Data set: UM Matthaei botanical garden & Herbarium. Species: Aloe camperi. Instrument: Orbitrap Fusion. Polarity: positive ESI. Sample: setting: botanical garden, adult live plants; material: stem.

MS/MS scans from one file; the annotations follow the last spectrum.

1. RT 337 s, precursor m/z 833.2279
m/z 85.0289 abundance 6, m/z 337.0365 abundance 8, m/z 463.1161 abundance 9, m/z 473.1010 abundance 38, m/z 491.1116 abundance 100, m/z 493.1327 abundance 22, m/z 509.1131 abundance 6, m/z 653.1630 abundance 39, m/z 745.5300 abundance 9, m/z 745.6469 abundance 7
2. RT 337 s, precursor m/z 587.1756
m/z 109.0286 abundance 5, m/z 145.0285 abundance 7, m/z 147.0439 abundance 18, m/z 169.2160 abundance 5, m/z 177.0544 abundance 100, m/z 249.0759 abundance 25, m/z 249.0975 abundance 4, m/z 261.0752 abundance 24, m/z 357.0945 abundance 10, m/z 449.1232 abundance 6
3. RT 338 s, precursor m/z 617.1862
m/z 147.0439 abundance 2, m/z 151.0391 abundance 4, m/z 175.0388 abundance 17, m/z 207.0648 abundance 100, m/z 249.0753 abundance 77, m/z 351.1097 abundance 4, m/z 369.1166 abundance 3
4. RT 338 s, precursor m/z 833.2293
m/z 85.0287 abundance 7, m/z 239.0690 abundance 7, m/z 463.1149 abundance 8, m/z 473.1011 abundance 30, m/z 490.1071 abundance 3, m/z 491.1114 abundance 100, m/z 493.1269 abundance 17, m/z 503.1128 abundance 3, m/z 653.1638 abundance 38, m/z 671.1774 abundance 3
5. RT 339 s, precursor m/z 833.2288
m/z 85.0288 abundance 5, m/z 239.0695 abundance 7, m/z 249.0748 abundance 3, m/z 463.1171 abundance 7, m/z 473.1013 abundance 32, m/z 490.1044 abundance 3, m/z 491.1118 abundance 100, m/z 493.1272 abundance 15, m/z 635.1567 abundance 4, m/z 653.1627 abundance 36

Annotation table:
1 (833.2279): Ion C42H41O18+, likely [M+H]+ of C42H40O18; structure open. Class: Anthracenes.
Peak formulas, by exact mass: 85.0289: C4H5O2+ | 463.1161: C29H19O6+ | 473.1010: C30H17O6+ | 491.1116: C30H19O7+ | 493.1327: C23H25O12+ | 509.1131: C19H25O16+ | 653.1630: C36H29O12+
2 (587.1756): Ion C29H31O13+, likely [M+H]+ of C29H30O13; structure open. Class: Cinnamic acids and derivatives.
Peak formulas, by exact mass: 109.0286: C6H5O2+ | 145.0285: C9H5O2+ | 147.0439: C9H7O2+ | 177.0544: C10H9O3+ | 249.0759: C13H13O5+ | 249.0975: C10H17O7+ | 261.0752: C14H13O5+ | 449.1232: C25H21O8+
Candidates for C29H30O13 [M+H]+, with the chance of each: 0.20 COc1cc(-c2c(C)cc(O)cc2OC2OC(COC(=O)C=Cc3ccc(O)c(OC)c3)C(O)C(O)C2O)oc(=O)c1 | 0.12 COc1cc(-c2c(C)cc(O)cc2OC2OC(CO)C(O)C(O)C2OC(=O)C=Cc2ccc(O)c(OC)c2)oc(=O)c1 (in silico) | 0.68 other
3 (617.1862): Ion C30H33O14+, likely [M+H]+ of C30H32O14; structure open. Class: Cinnamic acids and derivatives.
Peak formulas, by exact mass: 175.0388: C10H7O3+ | 207.0648: C11H11O4+ | 249.0753: C13H13O5+
Candidates for C30H32O14 [M+H]+, with the chance of each: 0.19 COc1cc(-c2c(C)cc(O)cc2OC2OC(COC(=O)C=Cc3cc(OC)c(O)c(OC)c3)C(O)C(O)C2O)oc(=O)c1 (in silico) | 0.81 other
4 (833.2293): Ion C42H41O18+, likely [M+H]+ of C42H40O18; structure open. Class: Anthracenes.
Peak formulas, by exact mass: 85.0287: C4H5O2+ | 473.1011: C30H17O6+ | 491.1114: C30H19O7+ | 493.1269: C30H21O7+ | 653.1638: C36H29O12+
5 (833.2288): Ion C42H41O18+, likely [M+H]+ of C42H40O18; structure open. Class: Anthracenes.
Peak formulas, by exact mass: 85.0288: C4H5O2+ | 239.0695: C15H11O3+ | 463.1171: C29H19O6+ | 473.1013: C30H17O6+ | 491.1118: C30H19O7+ | 493.1272: C30H21O7+ | 653.1627: C36H29O12+
